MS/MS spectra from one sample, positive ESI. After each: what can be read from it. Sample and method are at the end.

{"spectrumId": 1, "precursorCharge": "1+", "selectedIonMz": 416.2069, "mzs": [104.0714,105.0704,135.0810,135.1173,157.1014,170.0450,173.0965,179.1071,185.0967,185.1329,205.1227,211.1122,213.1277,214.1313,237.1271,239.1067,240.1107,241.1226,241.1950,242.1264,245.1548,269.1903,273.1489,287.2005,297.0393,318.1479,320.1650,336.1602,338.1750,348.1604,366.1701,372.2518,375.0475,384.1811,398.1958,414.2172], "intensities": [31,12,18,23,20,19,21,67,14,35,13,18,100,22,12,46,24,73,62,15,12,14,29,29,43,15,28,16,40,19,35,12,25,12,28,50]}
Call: Ion C23H30NO6+, likely [M+H]+ of C23H29NO6; structure open. Estimated probability 0.96. Observed at 643 s.
Possible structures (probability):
CC=C(C=C(C)C=C(C)C=CC=C(C)C(=O)C1C(=O)NC2(O)CCOC12)C(=O)OC as [M+H]+ 0.42
CC=C(C=C(C)C=C(C)C=CC=C(C)C(=O)C1C(=O)NC(O)(CCO)C1O)C(=O)OC as [M+H-H2O]+ 0.03
CC=C(C=C(C)C(C)=CC=CC=C(C)C(=O)C12OC1C(CCO)NC2=O)C(=O)OC as [M+H]+ (in silico) 0.03
not listed 0.52
Peaks:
m/z 398.1958 C23H28NO5+
m/z 384.1811 C22H26NO5+
m/z 366.1701 C22H24NO4+
m/z 348.1604 C22H22NO3+
m/z 338.1750 C21H24NO3+
m/z 336.1602 C21H22NO3+
m/z 320.1650 C21H22NO2+
m/z 318.1479 C18H22O5+•
m/z 287.2005 C19H27O2+
m/z 273.1489 C17H21O3+
m/z 269.1903 C19H25O+
m/z 245.1548 C16H21O2+
m/z 241.1950 C18H25+
m/z 241.1226 C16H17O2+
m/z 239.1067 C16H15O2+
m/z 237.1271 C17H17O+
m/z 213.1277 C15H17O+
m/z 211.1122 C15H15O+
m/z 205.1227 C13H17O2+
m/z 185.1329 C14H17+
m/z 185.0967 C13H13O+
m/z 179.1071 C11H15O2+
m/z 173.0965 C12H13O+
m/z 170.0450 C7H8NO4+
m/z 157.1014 C12H13+
m/z 135.1173 C10H15+
m/z 135.0810 C9H11O+
m/z 105.0704 C8H9+
m/z 104.0714 C4H10NO2+

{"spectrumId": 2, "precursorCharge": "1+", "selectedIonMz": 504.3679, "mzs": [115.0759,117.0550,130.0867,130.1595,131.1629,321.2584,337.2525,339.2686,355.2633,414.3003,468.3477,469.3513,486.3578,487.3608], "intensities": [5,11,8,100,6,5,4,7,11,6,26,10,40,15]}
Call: Composition C30H50NO5+; not identified further. Estimated probability 1.00. Observed at 645 s.
Peaks:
m/z 486.3578 C30H48NO4+
m/z 468.3477 C30H46NO3+
m/z 414.3003 C26H40NO3+
m/z 355.2633 C24H35O2+
m/z 339.2686 C24H35O+
m/z 130.1595 C8H20N+
m/z 130.0867 C6H12NO2+
m/z 117.0550 C5H9O3+
m/z 115.0759 C6H11O2+

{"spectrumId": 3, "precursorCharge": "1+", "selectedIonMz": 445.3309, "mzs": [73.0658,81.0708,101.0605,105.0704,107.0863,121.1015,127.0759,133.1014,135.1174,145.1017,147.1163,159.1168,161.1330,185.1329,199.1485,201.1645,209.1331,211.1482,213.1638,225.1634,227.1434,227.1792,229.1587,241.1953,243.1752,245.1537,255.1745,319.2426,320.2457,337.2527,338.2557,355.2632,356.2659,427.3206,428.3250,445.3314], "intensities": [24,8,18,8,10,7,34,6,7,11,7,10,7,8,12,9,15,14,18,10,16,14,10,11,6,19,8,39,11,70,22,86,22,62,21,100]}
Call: Ion formula probably C28H45O4+. Class: Steroids and steroid derivatives. Estimated probability 0.89. Observed at 647 s.
Peaks:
m/z 445.3314 precursor
m/z 427.3206 C28H43O3+
m/z 355.2632 C24H35O2+
m/z 255.1745 C18H23O+
m/z 245.1537 C16H21O2+
m/z 243.1752 C17H23O+
m/z 241.1953 C18H25+
m/z 229.1587 C16H21O+
m/z 227.1792 C17H23+
m/z 227.1434 C16H19O+
m/z 225.1634 C17H21+
m/z 213.1638 C16H21+
m/z 211.1482 C16H19+
m/z 209.1331 C16H17+
m/z 201.1645 C15H21+
m/z 199.1485 C15H19+
m/z 185.1329 C14H17+
m/z 161.1330 C12H17+
m/z 159.1168 C12H15+
m/z 147.1163 C11H15+
m/z 145.1017 C11H13+
m/z 135.1174 C10H15+
m/z 133.1014 C10H13+
m/z 127.0759 C7H11O2+
m/z 121.1015 C9H13+
m/z 107.0863 C8H11+
m/z 105.0704 C8H9+
m/z 101.0605 C5H9O2+
m/z 81.0708 C6H9+
m/z 73.0658 C4H9O+

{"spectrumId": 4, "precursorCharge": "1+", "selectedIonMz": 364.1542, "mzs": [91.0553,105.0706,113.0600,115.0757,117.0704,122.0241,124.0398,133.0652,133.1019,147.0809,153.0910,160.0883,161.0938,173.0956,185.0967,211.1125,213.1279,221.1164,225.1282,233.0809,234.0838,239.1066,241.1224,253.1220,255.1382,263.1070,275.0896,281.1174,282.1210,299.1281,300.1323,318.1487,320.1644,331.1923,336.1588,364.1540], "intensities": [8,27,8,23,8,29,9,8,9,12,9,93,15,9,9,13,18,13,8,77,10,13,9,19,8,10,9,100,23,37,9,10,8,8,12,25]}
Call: Ion formula probably C22H22NO4+. Estimated probability 0.79. Observed at 648 s.
Peaks:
m/z 364.1540 precursor
m/z 336.1588 C21H22NO3+
m/z 320.1644 C21H22NO2+
m/z 318.1487 C21H20NO2+
m/z 299.1281 C18H19O4+
m/z 281.1174 C18H17O3+
m/z 263.1070 C18H15O2+
m/z 255.1382 C17H19O2+
m/z 253.1220 C17H17O2+
m/z 241.1224 C16H17O2+
m/z 239.1066 C16H15O2+
m/z 233.0809 C13H13O4+
m/z 225.1282 C16H17O+
m/z 213.1279 C15H17O+
m/z 211.1125 C15H15O+
m/z 185.0967 C13H13O+
m/z 173.0956 C12H13O+
m/z 160.0883 C11H12O+•
m/z 153.0910 C9H13O2+
m/z 147.0809 C10H11O+
m/z 133.1019 C10H13+
m/z 133.0652 C9H9O+
m/z 124.0398 C6H6NO2+
m/z 122.0241 C6H4NO2+
m/z 117.0704 C9H9+
m/z 115.0757 C6H11O2+
m/z 113.0600 C6H9O2+
m/z 105.0706 C8H9+
m/z 91.0553 C7H7+

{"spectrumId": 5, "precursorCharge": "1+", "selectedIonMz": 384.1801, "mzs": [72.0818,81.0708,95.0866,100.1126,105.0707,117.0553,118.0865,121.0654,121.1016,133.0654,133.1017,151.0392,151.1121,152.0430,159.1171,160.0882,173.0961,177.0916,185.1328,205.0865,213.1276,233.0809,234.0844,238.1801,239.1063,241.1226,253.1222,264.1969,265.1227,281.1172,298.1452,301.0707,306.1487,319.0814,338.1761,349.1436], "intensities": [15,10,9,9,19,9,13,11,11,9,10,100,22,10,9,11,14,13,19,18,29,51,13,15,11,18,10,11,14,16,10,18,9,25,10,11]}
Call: Ion formula probably C22H26NO5+. Estimated probability 0.84. Observed at 649 s.
Peaks:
m/z 349.1436 C22H21O4+
m/z 338.1761 C21H24NO3+
m/z 306.1487 C20H20NO2+
m/z 298.1452 C18H20NO3+
m/z 281.1172 C18H17O3+
m/z 265.1227 C18H17O2+
m/z 253.1222 C17H17O2+
m/z 241.1226 C16H17O2+
m/z 239.1063 C16H15O2+
m/z 233.0809 C13H13O4+
m/z 213.1276 C15H17O+
m/z 205.0865 C12H13O3+
m/z 185.1328 C14H17+
m/z 177.0916 C11H13O2+
m/z 173.0961 C12H13O+
m/z 160.0882 C11H12O+•
m/z 159.1171 C12H15+
m/z 151.1121 C10H15O+
m/z 151.0392 C8H7O3+
m/z 133.1017 C10H13+
m/z 133.0654 C9H9O+
m/z 121.1016 C9H13+
m/z 121.0654 C8H9O+
m/z 118.0865 C5H12NO2+
m/z 117.0553 C5H9O3+
m/z 105.0707 C8H9+
m/z 100.1126 C6H14N+
m/z 95.0866 C7H11+
m/z 81.0708 C6H9+
m/z 72.0818 C4H10N+

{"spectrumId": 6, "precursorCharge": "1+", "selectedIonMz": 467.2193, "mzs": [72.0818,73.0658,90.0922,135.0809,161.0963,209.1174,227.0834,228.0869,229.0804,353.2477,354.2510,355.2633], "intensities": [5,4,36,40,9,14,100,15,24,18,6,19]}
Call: Ion C25H36ClO6+, likely [M+H]+ of C25H35ClO6; structure open. Class: Benzene and substituted derivatives. Estimated probability 0.92. Observed at 649 s.
Possible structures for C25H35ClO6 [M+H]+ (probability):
CC(C)(c1ccc(OCC(O)CCl)cc1)c1ccc(OCC(O)COCCCCO)cc1 0.16
CCOCCOCC(O)COc1ccc(C(C)(C)c2ccc(OCC(O)CCl)cc2)cc1 (in silico) 0.03
COCC(C)OCC(O)COc1ccc(C(C)(C)c2ccc(OCC(O)CCl)cc2)cc1 (in silico) 0.03
not listed 0.78
Peaks:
m/z 355.2633 C24H35O2+
m/z 353.2477 C24H33O2+
m/z 227.0834 C12H16ClO2+
m/z 209.1174 C12H17O3+
m/z 161.0963 C11H13O+
m/z 135.0809 C9H11O+
m/z 73.0658 C4H9O+

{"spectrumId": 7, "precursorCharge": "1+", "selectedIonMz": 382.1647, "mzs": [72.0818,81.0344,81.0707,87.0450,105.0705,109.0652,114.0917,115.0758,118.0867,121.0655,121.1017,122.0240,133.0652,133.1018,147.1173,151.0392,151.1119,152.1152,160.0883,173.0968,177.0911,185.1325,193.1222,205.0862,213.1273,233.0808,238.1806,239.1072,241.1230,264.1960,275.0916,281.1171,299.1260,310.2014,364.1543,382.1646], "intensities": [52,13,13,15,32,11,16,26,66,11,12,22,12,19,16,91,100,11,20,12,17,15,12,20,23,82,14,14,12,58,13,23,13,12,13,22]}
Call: Ion formula probably C22H24NO5+. Estimated probability 0.77. Observed at 650 s.
Peaks:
m/z 382.1646 precursor
m/z 364.1543 C22H22NO4+
m/z 281.1171 C18H17O3+
m/z 275.0916 C15H15O5+
m/z 241.1230 C16H17O2+
m/z 239.1072 C16H15O2+
m/z 233.0808 C13H13O4+
m/z 213.1273 C15H17O+
m/z 205.0862 C12H13O3+
m/z 193.1222 C12H17O2+
m/z 185.1325 C14H17+
m/z 177.0911 C11H13O2+
m/z 173.0968 C12H13O+
m/z 160.0883 C11H12O+•
m/z 151.1119 C10H15O+
m/z 151.0392 C8H7O3+
m/z 147.1173 C11H15+
m/z 133.1018 C10H13+
m/z 133.0652 C9H9O+
m/z 122.0240 C6H4NO2+
m/z 121.1017 C9H13+
m/z 121.0655 C8H9O+
m/z 118.0867 C5H12NO2+
m/z 115.0758 C6H11O2+
m/z 114.0917 C6H12NO+
m/z 109.0652 C7H9O+
m/z 105.0705 C8H9+
m/z 87.0450 C4H7O2+
m/z 81.0707 C6H9+
m/z 81.0344 C5H5O+
m/z 72.0818 C4H10N+

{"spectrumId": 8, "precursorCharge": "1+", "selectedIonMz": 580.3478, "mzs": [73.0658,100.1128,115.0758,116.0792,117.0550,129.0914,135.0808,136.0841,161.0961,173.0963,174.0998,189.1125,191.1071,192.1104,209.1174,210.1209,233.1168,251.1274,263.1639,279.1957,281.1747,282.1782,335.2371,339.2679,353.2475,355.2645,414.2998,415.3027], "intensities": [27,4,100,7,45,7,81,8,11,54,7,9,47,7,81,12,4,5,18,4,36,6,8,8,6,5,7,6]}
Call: Ion C31H50NO9+, likely [M+NH4]+ of C31H46O9; structure open. Estimated probability 0.99. Observed at 653 s.
Peaks:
m/z 415.3027 C30H39O+
m/z 414.2998 C26H40NO3+
m/z 355.2645 C24H35O2+
m/z 353.2475 C24H33O2+
m/z 339.2679 C24H35O+
m/z 281.1747 C16H25O4+
m/z 279.1957 C17H27O3+
m/z 263.1639 C16H23O3+
m/z 251.1274 C14H19O4+
m/z 233.1168 C14H17O3+
m/z 209.1174 C12H17O3+
m/z 191.1071 C12H15O2+
m/z 189.1125 C9H17O4+
m/z 173.0963 C12H13O+
m/z 161.0961 C11H13O+
m/z 135.0808 C9H11O+
m/z 129.0914 C7H13O2+
m/z 117.0550 C5H9O3+
m/z 115.0758 C6H11O2+
m/z 73.0658 C4H9O+

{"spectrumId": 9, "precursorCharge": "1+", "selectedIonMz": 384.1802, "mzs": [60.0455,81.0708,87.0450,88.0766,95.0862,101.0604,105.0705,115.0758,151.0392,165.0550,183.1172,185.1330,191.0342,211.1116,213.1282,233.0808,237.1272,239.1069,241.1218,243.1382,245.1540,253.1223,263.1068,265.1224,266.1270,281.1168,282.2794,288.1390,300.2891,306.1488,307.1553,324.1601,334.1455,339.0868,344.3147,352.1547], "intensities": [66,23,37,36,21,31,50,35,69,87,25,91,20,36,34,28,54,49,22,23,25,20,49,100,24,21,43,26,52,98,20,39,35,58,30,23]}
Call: Composition C22H26NO5+; not identified further. Estimated probability 0.99. Observed at 661 s.
Peaks:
m/z 352.1547 C21H22NO4+
m/z 334.1455 C21H20NO3+
m/z 324.1601 C20H22NO3+
m/z 307.1553 C17H23O5+
m/z 306.1488 C20H20NO2+
m/z 288.1390 C20H18NO+
m/z 281.1168 C18H17O3+
m/z 265.1224 C18H17O2+
m/z 263.1068 C18H15O2+
m/z 253.1223 C17H17O2+
m/z 245.1540 C16H21O2+
m/z 243.1382 C16H19O2+
m/z 241.1218 C16H17O2+
m/z 239.1069 C16H15O2+
m/z 237.1272 C17H17O+
m/z 233.0808 C13H13O4+
m/z 213.1282 C15H17O+
m/z 211.1116 C15H15O+
m/z 191.0342 C10H7O4+
m/z 185.1330 C14H17+
m/z 183.1172 C14H15+
m/z 165.0550 C9H9O3+
m/z 151.0392 C8H7O3+
m/z 115.0758 C6H11O2+
m/z 105.0705 C8H9+
m/z 101.0604 C5H9O2+
m/z 95.0862 C7H11+
m/z 88.0766 C4H10NO+
m/z 87.0450 C4H7O2+
m/z 81.0708 C6H9+
m/z 60.0455 C2H6NO+

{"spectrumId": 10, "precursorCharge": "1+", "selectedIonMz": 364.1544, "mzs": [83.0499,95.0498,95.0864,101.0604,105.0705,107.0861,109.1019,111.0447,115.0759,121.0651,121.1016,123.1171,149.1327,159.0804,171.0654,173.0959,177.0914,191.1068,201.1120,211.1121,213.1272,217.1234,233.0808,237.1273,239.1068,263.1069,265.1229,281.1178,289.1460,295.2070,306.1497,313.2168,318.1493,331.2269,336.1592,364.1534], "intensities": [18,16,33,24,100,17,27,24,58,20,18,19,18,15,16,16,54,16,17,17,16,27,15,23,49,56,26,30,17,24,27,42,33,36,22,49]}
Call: Ion formula probably C22H22NO4+. Estimated probability 0.79. Observed at 663 s.
Peaks:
m/z 364.1534 precursor
m/z 336.1592 C21H22NO3+
m/z 318.1493 C21H20NO2+
m/z 306.1497 C20H20NO2+
m/z 289.1460 C20H19NO+•
m/z 281.1178 C18H17O3+
m/z 265.1229 C18H17O2+
m/z 263.1069 C18H15O2+
m/z 239.1068 C16H15O2+
m/z 237.1273 C17H17O+
m/z 233.0808 C13H13O4+
m/z 217.1234 C14H17O2+
m/z 213.1272 C15H17O+
m/z 211.1121 C15H15O+
m/z 191.1068 C12H15O2+
m/z 177.0914 C11H13O2+
m/z 173.0959 C12H13O+
m/z 171.0654 C8H11O4+
m/z 159.0804 C11H11O+
m/z 123.1171 C9H15+
m/z 121.1016 C9H13+
m/z 121.0651 C8H9O+
m/z 115.0759 C6H11O2+
m/z 111.0447 C6H7O2+
m/z 109.1019 C8H13+
m/z 107.0861 C8H11+
m/z 105.0705 C8H9+
m/z 101.0604 C5H9O2+
m/z 95.0864 C7H11+
m/z 95.0498 C6H7O+
m/z 83.0499 C5H7O+

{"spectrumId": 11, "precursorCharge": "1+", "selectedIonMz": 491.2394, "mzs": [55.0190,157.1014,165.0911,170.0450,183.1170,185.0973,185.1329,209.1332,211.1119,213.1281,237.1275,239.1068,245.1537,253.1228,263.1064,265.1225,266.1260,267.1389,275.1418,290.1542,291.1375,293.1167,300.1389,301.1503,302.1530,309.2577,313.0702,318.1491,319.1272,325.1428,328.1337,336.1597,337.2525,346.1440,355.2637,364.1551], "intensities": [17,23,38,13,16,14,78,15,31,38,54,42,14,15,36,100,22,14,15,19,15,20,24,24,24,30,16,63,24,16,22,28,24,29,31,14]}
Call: Ion C25H35N2O8+, likely [M+NH4]+ of C25H31NO8; structure open. Estimated probability 0.94. Observed at 663 s.
Possible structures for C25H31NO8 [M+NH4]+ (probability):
CC=C(C=C(C)C=C(C)C=CC=C(C)C(=O)C12OC1C(O)(CCOC(C)=O)NC2=O)C(=O)OC (in silico) 0.12
not listed 0.88
Peaks:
m/z 364.1551 C22H22NO4+
m/z 355.2637 C24H35O2+
m/z 346.1440 C22H20NO3+
m/z 337.2525 C24H33O+
m/z 328.1337 C22H18NO2+
m/z 325.1428 C20H21O4+
m/z 319.1272 C13H21NO8+•
m/z 309.2577 C23H33+
m/z 302.1530 C18H22O4+•
m/z 267.1389 C18H19O2+
m/z 265.1225 C18H17O2+
m/z 263.1064 C18H15O2+
m/z 253.1228 C17H17O2+
m/z 245.1537 C16H21O2+
m/z 239.1068 C16H15O2+
m/z 237.1275 C17H17O+
m/z 213.1281 C15H17O+
m/z 211.1119 C15H15O+
m/z 209.1332 C16H17+
m/z 185.1329 C14H17+
m/z 185.0973 C13H13O+
m/z 183.1170 C14H15+
m/z 170.0450 C7H8NO4+
m/z 165.0911 C10H13O2+
m/z 157.1014 C12H13+

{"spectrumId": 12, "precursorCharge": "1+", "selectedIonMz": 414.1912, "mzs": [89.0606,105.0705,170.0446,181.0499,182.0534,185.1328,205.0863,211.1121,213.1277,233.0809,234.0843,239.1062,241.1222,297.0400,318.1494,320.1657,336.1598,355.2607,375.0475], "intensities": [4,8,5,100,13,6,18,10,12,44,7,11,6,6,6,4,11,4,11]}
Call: Ion C23H28NO6+, likely [M+H]+ of C23H27NO6; structure open. Estimated probability 0.90. Observed at 667 s.
Peaks:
m/z 336.1598 C21H22NO3+
m/z 320.1657 C21H22NO2+
m/z 318.1494 C21H20NO2+
m/z 241.1222 C16H17O2+
m/z 239.1062 C16H15O2+
m/z 233.0809 C13H13O4+
m/z 213.1277 C15H17O+
m/z 211.1121 C15H15O+
m/z 205.0863 C12H13O3+
m/z 185.1328 C14H17+
m/z 181.0499 C9H9O4+
m/z 170.0446 C7H8NO4+
m/z 105.0705 C8H9+

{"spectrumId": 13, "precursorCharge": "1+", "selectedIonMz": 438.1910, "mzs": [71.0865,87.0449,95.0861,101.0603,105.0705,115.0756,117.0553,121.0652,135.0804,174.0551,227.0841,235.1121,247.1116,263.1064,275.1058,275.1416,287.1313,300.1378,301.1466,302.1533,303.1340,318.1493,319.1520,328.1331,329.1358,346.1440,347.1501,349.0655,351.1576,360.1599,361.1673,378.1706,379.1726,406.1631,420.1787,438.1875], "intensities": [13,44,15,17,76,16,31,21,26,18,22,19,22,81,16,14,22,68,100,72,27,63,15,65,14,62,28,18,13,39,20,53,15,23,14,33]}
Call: Ion C25H28NO6+, likely [M+H]+ of C25H27NO6; structure open. Estimated probability 0.76. Observed at 668 s.
Peaks:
m/z 438.1875 precursor
m/z 378.1706 C23H24NO4+
m/z 361.1673 C20H25O6+
m/z 360.1599 C23H22NO3+
m/z 346.1440 C22H20NO3+
m/z 328.1331 C22H18NO2+
m/z 318.1493 C21H20NO2+
m/z 302.1533 C21H20NO+
m/z 301.1466 C21H19NO+•
m/z 300.1378 C21H18NO+
m/z 287.1313 C20H17NO+•
m/z 263.1064 C18H15O2+
m/z 247.1116 C18H15O+
m/z 235.1121 C17H15O+
m/z 174.0551 C10H8NO2+
m/z 135.0804 C9H11O+
m/z 121.0652 C8H9O+
m/z 117.0553 C5H9O3+
m/z 115.0756 C6H11O2+
m/z 105.0705 C8H9+
m/z 101.0603 C5H9O2+
m/z 95.0861 C7H11+
m/z 87.0449 C4H7O2+
m/z 71.0865 C5H11+

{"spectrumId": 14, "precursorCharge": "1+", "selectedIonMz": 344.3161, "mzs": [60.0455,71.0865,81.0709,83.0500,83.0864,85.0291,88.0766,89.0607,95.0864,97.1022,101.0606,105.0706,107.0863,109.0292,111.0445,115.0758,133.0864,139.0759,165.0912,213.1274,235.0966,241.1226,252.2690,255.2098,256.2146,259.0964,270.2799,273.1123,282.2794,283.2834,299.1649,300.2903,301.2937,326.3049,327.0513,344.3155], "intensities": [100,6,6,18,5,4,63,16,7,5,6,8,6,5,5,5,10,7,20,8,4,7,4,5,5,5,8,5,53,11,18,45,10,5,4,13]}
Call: Composition C20H42NO3+; not identified further. Estimated probability 0.98. Observed at 676 s.
Possible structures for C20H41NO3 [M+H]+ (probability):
4-(hydroxymethyl)-2-methyl-6-tetradecyl-1,3-oxazinan-5-ol, CCCCCCCCCCCCCCC1OC(C)NC(CO)C1O 0.39
not listed 0.61
Peaks:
m/z 344.3155 precursor
m/z 326.3049 C20H40NO2+
m/z 300.2903 C18H38NO2+
m/z 282.2794 C18H36NO+
m/z 270.2799 C17H36NO+
m/z 252.2690 C17H34N+
m/z 139.0759 C8H11O2+
m/z 115.0758 C6H11O2+
m/z 111.0445 C6H7O2+
m/z 107.0863 C8H11+
m/z 105.0706 C8H9+
m/z 101.0606 C5H9O2+
m/z 97.1022 C7H13+
m/z 95.0864 C7H11+
m/z 88.0766 C4H10NO+
m/z 85.0291 C4H5O2+
m/z 83.0864 C6H11+
m/z 83.0500 C5H7O+
m/z 81.0709 C6H9+
m/z 71.0865 C5H11+
m/z 60.0455 C2H6NO+

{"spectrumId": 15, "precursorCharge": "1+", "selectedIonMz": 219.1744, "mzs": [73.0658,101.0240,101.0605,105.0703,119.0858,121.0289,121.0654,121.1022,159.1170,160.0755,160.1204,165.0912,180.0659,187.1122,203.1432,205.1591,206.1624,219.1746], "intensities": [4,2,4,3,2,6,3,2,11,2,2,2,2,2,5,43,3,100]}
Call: Composition C15H23O+; not identified further. Estimated probability 0.97. Observed at 677 s.
Possible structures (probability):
2,6-di-tert-butyl-4-methoxyphenol, COc1cc(C(C)(C)C)c(O)c(C(C)(C)C)c1 as [M+H-H2O]+ 0.18
3,5-Di-tert-butyl-4-hydroxybenzyl alcohol, CC(C)(C)c1cc(CO)cc(C(C)(C)C)c1O as [M+H-H2O]+ 0.09
3,5-Di-tert-butylbenzaldehyde, CC(C)(C)c1cc(C=O)cc(C(C)(C)C)c1 as [M+H]+ 0.04
not listed 0.69
Peaks:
m/z 219.1746 precursor
m/z 205.1591 C14H21O+
m/z 203.1432 C14H19O+
m/z 159.1170 C12H15+
m/z 121.1022 C9H13+
m/z 121.0654 C8H9O+
m/z 119.0858 C9H11+
m/z 105.0703 C8H9+
m/z 73.0658 C4H9O+

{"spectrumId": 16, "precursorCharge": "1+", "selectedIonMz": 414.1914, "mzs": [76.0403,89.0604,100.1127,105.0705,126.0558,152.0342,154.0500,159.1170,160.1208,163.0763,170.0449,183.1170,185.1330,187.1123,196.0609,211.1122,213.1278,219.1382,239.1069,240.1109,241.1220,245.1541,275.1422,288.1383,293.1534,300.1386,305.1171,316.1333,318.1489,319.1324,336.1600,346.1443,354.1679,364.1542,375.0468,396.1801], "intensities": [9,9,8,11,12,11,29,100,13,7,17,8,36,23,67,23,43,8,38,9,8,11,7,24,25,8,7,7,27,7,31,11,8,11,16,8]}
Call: Ion formula probably C23H28NO6+. Estimated probability 0.90. Observed at 678 s.
Peaks:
m/z 396.1801 C23H26NO5+
m/z 364.1542 C22H22NO4+
m/z 346.1443 C22H20NO3+
m/z 336.1600 C21H22NO3+
m/z 319.1324 C21H19O3+
m/z 318.1489 C21H20NO2+
m/z 316.1333 C21H18NO2+
m/z 305.1171 C20H17O3+
m/z 300.1386 C21H18NO+
m/z 293.1534 C20H21O2+
m/z 288.1383 C20H18NO+
m/z 245.1541 C16H21O2+
m/z 241.1220 C16H17O2+
m/z 239.1069 C16H15O2+
m/z 219.1382 C14H19O2+
m/z 213.1278 C15H17O+
m/z 211.1122 C15H15O+
m/z 196.0609 C9H10NO4+
m/z 187.1123 C13H15O+
m/z 185.1330 C14H17+
m/z 183.1170 C14H15+
m/z 170.0449 C7H8NO4+
m/z 163.0763 C10H11O2+
m/z 159.1170 C12H15+
m/z 154.0500 C7H8NO3+
m/z 152.0342 C7H6NO3+
m/z 126.0558 C6H8NO2+
m/z 105.0705 C8H9+
m/z 100.1127 C6H14N+
m/z 76.0403 C2H6NO2+

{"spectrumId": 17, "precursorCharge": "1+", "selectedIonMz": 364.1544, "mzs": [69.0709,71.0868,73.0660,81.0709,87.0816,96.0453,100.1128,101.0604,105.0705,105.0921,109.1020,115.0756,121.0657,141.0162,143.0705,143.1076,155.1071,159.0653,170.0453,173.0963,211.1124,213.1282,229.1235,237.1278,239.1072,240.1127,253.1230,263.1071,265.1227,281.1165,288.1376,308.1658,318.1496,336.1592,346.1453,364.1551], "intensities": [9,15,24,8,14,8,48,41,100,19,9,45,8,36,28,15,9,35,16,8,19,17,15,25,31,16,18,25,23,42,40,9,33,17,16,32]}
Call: Ion formula probably C22H22NO4+. Estimated probability 0.77. Observed at 678 s.
Peaks:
m/z 364.1551 precursor
m/z 346.1453 C22H20NO3+
m/z 336.1592 C21H22NO3+
m/z 318.1496 C21H20NO2+
m/z 308.1658 C20H22NO2+
m/z 288.1376 C20H18NO+
m/z 265.1227 C18H17O2+
m/z 263.1071 C18H15O2+
m/z 253.1230 C17H17O2+
m/z 239.1072 C16H15O2+
m/z 237.1278 C17H17O+
m/z 229.1235 C15H17O2+
m/z 213.1282 C15H17O+
m/z 211.1124 C15H15O+
m/z 173.0963 C12H13O+
m/z 170.0453 C7H8NO4+
m/z 159.0653 C7H11O4+
m/z 155.1071 C9H15O2+
m/z 143.1076 C8H15O2+
m/z 143.0705 C7H11O3+
m/z 121.0657 C8H9O+
m/z 115.0756 C6H11O2+
m/z 109.1020 C8H13+
m/z 105.0921 C5H13O2+
m/z 105.0705 C8H9+
m/z 101.0604 C5H9O2+
m/z 100.1128 C6H14N+
m/z 96.0453 C5H6NO+
m/z 87.0816 C5H11O+
m/z 81.0709 C6H9+
m/z 69.0709 C5H9+

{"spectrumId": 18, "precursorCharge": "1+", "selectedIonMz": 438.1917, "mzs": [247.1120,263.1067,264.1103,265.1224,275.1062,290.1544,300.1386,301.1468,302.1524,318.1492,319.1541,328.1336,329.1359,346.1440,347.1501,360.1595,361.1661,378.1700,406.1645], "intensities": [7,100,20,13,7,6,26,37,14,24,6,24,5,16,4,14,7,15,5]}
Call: Ion C25H28NO6+, likely [M+H]+ of C25H27NO6; structure open. Estimated probability 0.76. Observed at 680 s.
Peaks:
m/z 406.1645 C24H24NO5+
m/z 378.1700 C23H24NO4+
m/z 361.1661 C20H25O6+
m/z 360.1595 C23H22NO3+
m/z 346.1440 C22H20NO3+
m/z 328.1336 C22H18NO2+
m/z 318.1492 C21H20NO2+
m/z 301.1468 C21H19NO+•
m/z 300.1386 C21H18NO+
m/z 290.1544 C20H20NO+
m/z 275.1062 C19H15O2+
m/z 265.1224 C18H17O2+
m/z 263.1067 C18H15O2+
m/z 247.1120 C18H15O+

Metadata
Organism: Fusarium fujikuroi
Mass spectrometer: Q Exactive
Material: culture extract
Treatment: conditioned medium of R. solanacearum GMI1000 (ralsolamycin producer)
Medium: low-nitrogen ICI medium (6 mM NH4NO3)
Data set: Fusarium
MassIVE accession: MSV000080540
